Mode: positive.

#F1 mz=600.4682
> 50 %: 89.0598 [C4H9O2+] | 15–50 %: 57.0704 [C4H9+], 71.0859 [C5H11+], 85.1013 [C6H13+], 133.0860 [C6H13O3+] | 4–15 %: 73.0651 [C4H9O+], 87.0445 [C4H7O2+], 97.1018 [C7H13+], 99.1174 [C7H15+], 117.0907 [C6H13O2+], 177.1121 [C8H17O4+], 257.2484 [C16H33O2+] | ≤ 4 %: 107.0707 [C4H11O3+], 301.2737 [C18H37O3+]
Call: Polidocanol, C30H62O10, [M+NH4]+, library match (level 2). SMILES CCCCCCCCCCCCOCCOCCOCCOCCOCCOCCOCCOCCOCCO The spectrum does not place double bonds or branches. Belongs to Organic oxygen compounds / Organooxygen compounds. Retention time: 397 s.

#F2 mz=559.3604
> 50 %: 89.0598 [C4H9O2+], 125.0000 [C2H6O4P+] | 15–50 %: 57.0704 [C4H9+], 71.0859 [C5H11+], 85.1013 [C6H13+], 133.0863 [C6H13O3+], 169.0265 [C4H10O5P+] | 4–15 %: 83.0858 [C6H11+], 99.1167 [C7H15+], 177.1123 [C8H17O4+], 213.0521 [C6H14O6P+], 354.4376, 363.1413 [C12H28O10P+], 559.3591 [precursor]
Call: C26H56O10P+; most likely C26H55O10P as [M+H]+. No structure assigned. Class: Organic phosphoric acids and derivatives. (p = 0.95). Retention time: 420 s.
Chance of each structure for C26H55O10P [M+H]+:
  0.49 CCCCCCCCCCCCCCOCCOCCOCCOCCOCCOCCOP(=O)(O)O
  0.51 other

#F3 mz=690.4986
> 50 %: 89.0598 [C4H9O2+], 133.0859 [C6H13O3+] | 15–50 %: 177.1133 [C8H17O4+] | 4–15 %: 85.9668, 87.0442 [C4H7O2+], 88.9583, 90.0634, 107.0699 [C4H11O3+], 117.0912 [C6H13O2+], 118.9064, 131.0704 [C6H11O3+], 397.6555, 585.6196, 661.3608
Call: C33H72NO13+; most likely C33H68O13 as [M+NH4]+. No structure assigned. Class: Organooxygen compounds. (p = 0.91). Retention time: 348 s.
Chance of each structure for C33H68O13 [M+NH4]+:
  0.53 CCCCCCCCCOCCOCCOCCOCCOCCOCCOCCOCCOCCOCCOCCOCCO
  0.47 other

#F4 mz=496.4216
> 50 %: 89.0598, 133.0861 | 15–50 %: 57.0704 [C4H9+], 71.0859 [C5H11+], 85.1013 [C6H13+] | 4–15 %: 73.0654 [C4H9O+], 83.0862 [C6H11+], 97.1016 [C7H13+], 177.1126, 214.8922, 283.1744, 285.2812, 479.3962 [C26H55O7+ (NH3 lost)] | ≤ 4 %: 69.0705
Call: C26H58NO7+; most likely C26H54O7 as [M+NH4]+. No structure assigned. Class: Organooxygen compounds. (p = 0.98). Retention time: 444 s.
Chance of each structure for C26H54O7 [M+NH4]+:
  0.56 3,6,9,12,15,18-Hexaoxadotriacontan-1-ol, CCCCCCCCCCCCCCOCCOCCOCCOCCOCCOCCO
  0.44 other

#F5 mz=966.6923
> 50 %: 89.0598 [C4H9O2+] | 15–50 %: 87.0442 [C4H7O2+], 133.0859 [C6H13O3+] | 4–15 %: 63.9693, 71.9689, 94.9788, 100.8962
Call: C47H100NO18+; most likely C47H96O18 as [M+NH4]+. No structure assigned. (p = 0.90). Retention time: 427 s.
Chance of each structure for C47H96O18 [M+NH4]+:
  0.29 CCCCCCCCCCCCCOCCOCCOCCOCCOCCOCCOCCOCCOCCOCCOCCOCCOCCOCCOCCOCCOCCO
  0.11 CC(C)CCCCCCCCCCOCCOCCOCCOCCOCCOCCOCCOCCOCCOCCOCCOCCOCCOCCOCCOCCOCCO
  0.60 other

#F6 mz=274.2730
> 50 %: 274.2744 [precursor] | 4–15 %: 57.0704 [C4H9+], 70.0656, 71.0858 [C5H11+], 88.0758, 149.0240 | ≤ 4 %: 70.0381, 72.0897, 102.0910
Call: The ion is C16H36NO2+. (p = 0.99). Retention time: 468 s.

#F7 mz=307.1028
> 50 %: 127.0390 [C6H7O3+] | 15–50 %: 85.0286 [C4H5O2+], 97.0287 [C5H5O2+] | 4–15 %: 57.0702 [C4H9+], 62.9030, 69.0339 [C4H5O+], 69.0703 [C5H9+], 71.0790, 99.0439 [C5H7O2+], 99.9200, 109.0285 [C6H5O2+], 145.0491 [C6H9O4+], 149.0243 [C8H5O3+], 161.1075
Call: The ion is C12H19O9+. (p = 1.00). Retention time: 468 s.

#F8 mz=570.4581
> 50 %: 89.0599 [C4H9O2+], 133.0860 [C6H13O3+] | 15–50 %: 177.1123 [C8H17O4+], 371.2282 [C16H35O9+] | ≤ 4 %: 87.0442, 107.0704, 283.1764
Call: C29H64NO9+; most likely C29H60O9 as [M+NH4]+. No structure assigned. Class: Organooxygen compounds. (p = 0.96). Retention time: 437 s.
Chance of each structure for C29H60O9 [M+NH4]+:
  0.26 CCCCCCCCCCCC(C)OCCOCCOCCOCCOCCOCCOCCOCCO
  0.14 CCCCCCCCCCCCCOCCOCCOCCOCCOCCOCCOCCOCCO
  0.04 CCCCCCCCCCC(CC)OCCOCCOCCOCCOCCOCCOCCOCCO (in silico)
  0.03 CCCCCCC(CCCCCC)OCCOCCOCCOCCOCCOCCOCCOCCO (in silico)
  0.53 other

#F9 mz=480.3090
> 50 %: 339.2898 [C21H39O3+] | 4–15 %: 55.0548 [C4H7+], 57.0340 [C3H5O+], 57.0704 [C4H9+], 67.0546 [C5H7+], 69.0702 [C5H9+], 81.0701 [C6H9+], 83.0857 [C6H11+], 95.0856 [C7H11+], 97.1013 [C7H13+], 109.1012 [C8H13+], 121.1014 [C9H13+], 135.1168 [C10H15+], 340.2931
Call: [M+H]+ of LPE 18:1, C23H46NO7P (rule-based lipid annotation). Retention time: 375 s.

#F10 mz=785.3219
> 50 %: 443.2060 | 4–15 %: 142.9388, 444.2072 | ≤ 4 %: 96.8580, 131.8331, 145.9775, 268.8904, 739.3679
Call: Unassigned. Retention time: 385 s.

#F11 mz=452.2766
> 50 %: 311.2579 [C19H35O3+] | 15–50 %: 62.0606 [C2H8NO+] | 4–15 %: 67.0545 [C5H7+], 69.0703 [C5H9+], 81.0701 [C6H9+], 89.0599 [C4H9O2+], 95.0857 [C7H11+], 97.1012 [C7H13+], 104.1070, 109.1011 [C8H13+], 121.1008 [C9H13+], 155.0104 [C3H8O5P+], 280.2640 [C18H34NO+], 312.2628
Call: lysophosphatidylethanolamine; LPE 16:1; C21H42NO7P; [M+H]+. Double-bond position and branching are not determined. Retention time: 347 s.

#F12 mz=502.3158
> 50 %: 133.1012 [C10H13+] | 15–50 %: 149.0963 [C10H13O+], 171.1017 [C9H15O3+] | 4–15 %: 85.0650 [C5H9O+], 91.0544 [C7H7+], 111.0806, 127.0759, 134.1046, 153.0907 [C9H13O2+], 189.1125 [C9H17O4+] | ≤ 4 %: 57.0704, 69.0702, 123.0799, 147.0804 [C10H11O+]
Call: Level 3: C29H40O6 | [M+NH4]+ | CCCc1ccc(C2OC(C(O)CO)C3OC(c4ccc(CCC)cc4)OC(CCC)C3O2)cc1 or isomer. Compound class: Benzene and substituted derivatives. Retention time: 442 s.

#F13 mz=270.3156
> 50 %: 270.3156 [precursor] | 15–50 %: 186.2217 [C12H28N+ (C6H12 lost)] | 4–15 %: 102.1277 [C6H16N+], 127.0390 | ≤ 4 %: 57.0703 [C4H9+], 69.0338, 81.0337, 85.0285, 85.1016 [C6H13+], 97.0284, 109.0283, 169.0496, 187.2254, 223.0602
Call: The ion is C18H40N+. Class: Organonitrogen compounds. (p = 1.00). Retention time: 346 s.

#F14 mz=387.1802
> 50 %: 105.0700 [C8H9+] | 15–50 %: 85.0285 [C4H5O2+], 97.0287 [C5H5O2+], 127.0391 [C6H7O3+], 145.0500 [C6H9O4+], 188.0934 | 4–15 %: 69.0337 [C4H5O+], 99.0441 [C5H7O2+], 106.0735, 200.0933, 316.2159 | ≤ 4 %: 104.9926, 176.0404
Call: Tentative composition C22H27O6+. (p = 0.83). Retention time: 448 s.

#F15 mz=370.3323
> 50 %: 88.0758 [C4H10NO+], 106.0864 [C4H12NO2+] | 4–15 %: 70.0656 [C4H8N+], 309.2788 [C20H37O2+ (C2H7NO lost)], 370.3339 [precursor] | ≤ 4 %: 268.2643, 352.3230
Call: C22H43NO3, [M+H]+: FA 18:1 amide of diethanolamine or an isomer (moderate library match). Compound class: N-acyl amide. Retention time: 436 s.

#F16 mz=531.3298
> 50 %: 89.0598 [C4H9O2+], 125.0000 [C2H6O4P+] | 15–50 %: 57.0704 [C4H9+], 71.0858 [C5H11+], 85.1013 [C6H13+], 133.0862 [C6H13O3+], 169.0262 [C4H10O5P+], 531.3327 [precursor] | 4–15 %: 73.0651 [C4H9O+], 98.9845 [H4O4P+], 135.0803 [C9H11O+], 213.0527 [C6H14O6P+], 257.0789 [C8H18O7P+], 485.2978
Call: C24H52O10P+; most likely C24H51O10P as [M+H]+. No structure assigned. Class: Organic phosphoric acids and derivatives. (p = 0.93). Retention time: 373 s.
Chance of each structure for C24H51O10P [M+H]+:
  0.21 CCCCCCCCCCCCOCCOCCOCCOCCOCCOCCOP(=O)(O)O (in silico)
  0.79 other

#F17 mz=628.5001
> 50 %: 89.0598 [C4H9O2+] | 15–50 %: 57.0704 [C4H9+], 71.0859 [C5H11+], 85.1013 [C6H13+], 133.0861 [C6H13O3+] | 4–15 %: 73.0652 [C4H9O+], 87.0440 [C4H7O2+], 117.0914 [C6H13O2+], 177.1124 [C8H17O4+], 329.3057 [C20H41O3+] | ≤ 4 %: 83.0855 [C6H11+], 95.0851, 421.4861, 458.4831
Call: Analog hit: Polidocanol | CCCCCCCCCCCCOCCOCCOCCOCCOCCOCCOCCOCCOCCO | [M+NH4]+ | delta +28.0313 | +C2H4. So [M+NH4]+ of C32H66O10. Most simply C2H4 more (chain two carbons longer, or two methyls), position undetermined. Treat the relationship as a lead only. Retention time: 448 s.

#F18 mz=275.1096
> 50 %: 105.0700 [C8H9+], 123.0807 [C8H11O+] | 15–50 %: 57.0705 [C4H9+], 71.0858 [C5H11+], 133.0760, 169.0318 [C8H9O2S+], 275.1118 [precursor] | 4–15 %: 79.0545 [C6H7+], 85.1014 [C6H13+], 89.0598, 106.0863, 107.0704, 121.0649 [C8H9O+], 170.0354
Call: C16H19O2S+; most likely C16H18O2S as [M+H]+. No structure assigned. Class: Benzene and substituted derivatives. (p = 0.94). Retention time: 377 s.
Chance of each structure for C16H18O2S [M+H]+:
  0.23 4-(3,4-dimethylphenyl)sulfonyl-1,2-dimethylbenzene, Cc1ccc(S(=O)(=O)c2ccc(C)c(C)c2)cc1C
  0.08 1-(3,5-dimethylphenyl)sulfonyl-3,5-dimethylbenzene, Cc1cc(C)cc(S(=O)(=O)c2cc(C)cc(C)c2)c1
  0.69 other

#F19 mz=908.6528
> 50 %: 89.0598 [C4H9O2+], 133.0861 [C6H13O3+] | 15–50 %: 87.0445 [C4H7O2+] | 4–15 %: 131.0713 [C6H11O3+], 154.8297, 167.9189, 177.1128 [C8H17O4+], 304.7845, 329.7036, 333.0046, 355.3184, 390.2606, 391.2255, 650.5585 [C36H76NO8+]
Call: C44H94NO17+; most likely C44H90O17 as [M+NH4]+. No structure assigned. Class: Organooxygen compounds. (p = 0.91). Retention time: 409 s.
Chance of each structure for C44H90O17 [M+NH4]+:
  0.30 CCCCCCCCCCCCOCCOCCOCCOCCOCCOCCOCCOCCOCCOCCOCCOCCOCCOCCOCCOCCO
  0.70 other

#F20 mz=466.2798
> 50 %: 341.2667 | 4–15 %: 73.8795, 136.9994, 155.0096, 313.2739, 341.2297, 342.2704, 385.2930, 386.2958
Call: No annotation. Retention time: 385 s.

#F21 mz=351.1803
> 50 %: 147.0806 [C10H11O+] | 4–15 %: 69.0704 [C5H9+], 81.0698 [C6H9+], 97.0648 [C6H9O+], 107.9635, 109.1009 [C8H13+], 111.0804 [C7H11O+], 148.0835, 151.0750 [C9H11O2+], 157.8721, 169.0863 [C9H13O3+], 316.6946
Call: The ion is C19H27O6+. (p = 0.99). Retention time: 444 s.

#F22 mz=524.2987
> 50 %: 88.0395 [C3H6NO2+], 339.2897 [C21H39O3+] | 15–50 %: 106.0500 [C3H8NO3+], 155.0106 [C3H8O5P+] | 4–15 %: 60.0449, 69.0702, 83.0859, 95.0856, 97.1013, 98.9845 [H4O4P+], 173.0212 [C3H10O6P+], 265.2523 [C18H33O+], 340.2923, 352.2857 [C21H38NO3+]
Call: [M+H]+ of C24H46NO9P. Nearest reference: LPS 18:1; the fit is partial. Belongs to lysophosphatidylserine. Retention time: 377 s.

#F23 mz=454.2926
> 50 %: 313.2743 [C19H37O3+] | 15–50 %: 62.0605 [C2H8NO+] | 4–15 %: 57.0703 [C4H9+], 71.0859 [C5H11+], 83.0856 [C6H11+], 85.1013 [C6H13+], 95.0857 [C7H11+], 143.0314, 155.0112 [C3H8O5P+], 196.9500, 282.2810, 314.2791, 393.2395 [C19H38O6P+ (C2H7NO lost)] | ≤ 4 %: 81.0701
Call: [M+H]+ of LPE 16:0, C21H44NO7P (rule-based lipid annotation). Branching and the place of the chain on the backbone are not determined. Retention time: 372 s.

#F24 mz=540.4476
> 50 %: 89.0598, 133.0861 | 15–50 %: 57.0704 [C4H9+], 71.0859 [C5H11+], 85.1014 [C6H13+] | 4–15 %: 83.0859 [C6H11+], 117.0912 [C6H13O2+], 177.1125, 327.2011 [C14H31O8+], 365.1075, 523.4224 [C28H59O8+ (NH3 lost)] | ≤ 4 %: 97.1013, 111.1168, 329.3071
Call: C28H62NO8+; most likely C28H58O8 as [M+NH4]+. No structure assigned. Class: Organooxygen compounds. (p = 0.98). Retention time: 446 s.
Chance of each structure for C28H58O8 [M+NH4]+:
  0.48 CCCCCCCCCCCCCCOCCOCCOCCOCCOCCOCCOCCO
  0.52 other

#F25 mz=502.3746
> 50 %: 89.0600, 133.0863 | 15–50 %: 71.0860 [C5H11+], 85.1015 [C6H13+], 121.0651 [C8H9O+], 165.0912 [C10H13O2+], 177.1127, 247.2064 [C17H27O+], 291.2337, 359.2072 [C18H31O7+] | 4–15 %: 57.0704 [C4H9+], 147.0815 [C10H11O+], 209.1174 [C12H17O3+], 485.3520
Call: The ion is C27H52NO7+. Class: Benzene and substituted derivatives. (p = 1.00). Retention time: 411 s.

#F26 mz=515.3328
> 50 %: 89.0598 [C4H9O2+], 125.0000 [C2H6O4P+] | 15–50 %: 57.0704 [C4H9+], 71.0859 [C5H11+], 85.1015 [C6H13+], 133.0862 [C6H13O3+], 169.0263 [C4H10O5P+], 515.3365 [precursor] | 4–15 %: 73.0654 [C4H9O+], 97.1019 [C7H13+], 213.0535 [C6H14O6P+], 257.0797 [C8H18O7P+], 319.1174, 389.8033
Call: C24H52O9P+; most likely C24H51O9P as [M+H]+. No structure assigned. Class: Organic phosphoric acids and derivatives. (p = 0.96). Retention time: 417 s.
Chance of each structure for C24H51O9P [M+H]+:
  0.22 CCCCCCCCCCCCCCOCCOCCOCCOCCOCCOP(=O)(O)O (in silico)
  0.78 other

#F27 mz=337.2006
> 50 %: 149.0964 [C10H13O+] | 15–50 %: 57.0704 [C4H9+], 67.0547 [C5H7+], 69.0340 [C4H5O+], 79.0545 [C6H7+], 81.0702 [C6H9+], 85.0648 [C5H9O+], 95.0857 [C7H11+], 109.0650 [C7H9O+], 111.0807 [C7H11O+], 127.0757 [C7H11O2+], 133.1013 [C10H13+], 153.0913 [C9H13O2+], 171.1017 [C9H15O3+]
Call: C19H29O5+; most likely C19H28O5 as [M+H]+. No structure assigned. (p = 0.93). Retention time: 443 s.

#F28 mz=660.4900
> 50 %: 89.0599 [C4H9O2+], 133.0862 [C6H13O3+] | 15–50 %: 177.1117 [C8H17O4+] | 4–15 %: 59.0496 [C3H7O+], 61.0841, 87.0444 [C4H7O2+], 121.1411, 224.7723, 430.6888, 503.3057 [C22H47O12+]
Call: C32H70NO12+; most likely C32H66O12 as [M+NH4]+. No structure assigned. Class: Organooxygen compounds. (p = 0.93). Retention time: 369 s.
Chance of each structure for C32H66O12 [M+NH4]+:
  0.47 CCCCCCCCCCOCCOCCOCCOCCOCCOCCOCCOCCOCCOCCOCCO
  0.53 other

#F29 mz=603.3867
> 50 %: 89.0598 [C4H9O2+], 124.9999 [C2H6O4P+] | 15–50 %: 57.0704 [C4H9+], 71.0859 [C5H11+], 85.1013 [C6H13+], 133.0859 [C6H13O3+], 135.0808 [C9H11O+], 169.0263 [C4H10O5P+] | 4–15 %: 73.0651 [C4H9O+], 97.1014 [C7H13+], 98.9843 [H4O4P+], 213.0534 [C6H14O6P+], 257.0790 [C8H18O7P+], 603.3898 [precursor]
Call: The ion is C28H60O11P+. Class: Organic phosphoric acids and derivatives. (p = 0.91). Retention time: 424 s.

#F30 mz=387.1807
> 50 %: 105.0700 [C8H9+] | 15–50 %: 85.0287 [C4H5O2+], 127.0393 [C6H7O3+], 145.0499 [C6H9O4+], 188.0934 | 4–15 %: 69.0340 [C4H5O+], 97.0286 [C5H5O2+], 120.0442, 121.0282 [C7H5O2+], 191.1045, 200.0939
Call: Tentative composition C22H27O6+. (p = 0.66). Retention time: 407 s.

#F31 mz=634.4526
> 50 %: 89.0598 [C4H9O2+ (piece *CCOCCO)], 133.0860 [C6H13O3+ (piece *CCOCCOCCO)] | 15–50 %: 71.0859 [C5H11+ (piece *CCCCC)], 85.1013 [C6H13+ (piece *CCCCCC)], 87.0442 [C4H7O2+], 121.0649 [C8H9O+], 247.2058 [C17H27O+ (piece *CCOc1ccc(CCCCCCCCC)cc1)], 291.2321 [C19H31O2+ (piece *CCOCCOc1ccc(CCCCCCCCC)cc1)] | 4–15 %: 57.0704 [C4H9+ (piece *CCCC)], 131.0702 [C6H11O3+], 147.0805 [C10H11O+], 165.0912 [C10H13O2+], 177.1127 [C8H17O4+ (piece *CCOCCOCCOCCO)] | ≤ 4 %: 149.0964 [C10H13O+]
Call: C33H60O10, seen as [M+NH4]+. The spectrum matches Nonoxynol-9, C(CCCC)CCCCc1ccc(OCCOCCOCCOCCOCCOCCOCCOCCOCCO)cc1 (MSI level 2). (Benzenoids / Phenol ethers). Retention time: 408 s.

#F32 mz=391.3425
> 50 %: 89.0598, 149.0236 | 15–50 %: 57.0704 [C4H9+], 71.0859 [C5H11+], 133.0861, 195.1228 [C8H19O5+] | 4–15 %: 85.1013 [C6H13+], 107.0704 [C4H11O3+], 151.0967 [C6H15O4+], 167.0343, 177.1129 | ≤ 4 %: 69.0702, 73.0653, 391.3405 [precursor]
Call: C22H47O5+; most likely C22H46O5 as [M+H]+. No structure assigned. Class: Organooxygen compounds. (p = 0.97). Retention time: 439 s.
Chance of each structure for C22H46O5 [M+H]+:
  0.46 2-[2-[2-(2-tetradecoxyethoxy)ethoxy]ethoxy]ethanol, CCCCCCCCCCCCCCOCCOCCOCCOCCO
  0.54 other

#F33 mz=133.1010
> 50 %: 91.0543 [C7H7+ (C3H6 lost)], 133.1013 [precursor] | 15–50 %: 105.0700 [C8H9+ (C2H4 lost)] | 4–15 %: 64.9277, 92.0578, 104.0621 | ≤ 4 %: 73.0288, 89.0600, 123.9644
Call: The ion is C10H13+. Possibly formed in the source. (p = 0.99). Retention time: 443 s.

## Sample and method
MS platform: Q Exactive
Study design: Cheese-associated bacterial cultures were grown under different levels of iron limitation, with and without added iron, and extracted with methanol to look for siderophores. Cultures of two isolates and a CCA medium series are compared across dilution levels of the medium.
Sample metadata: run type: medium control
Study: Cheese culture extracts 20190516
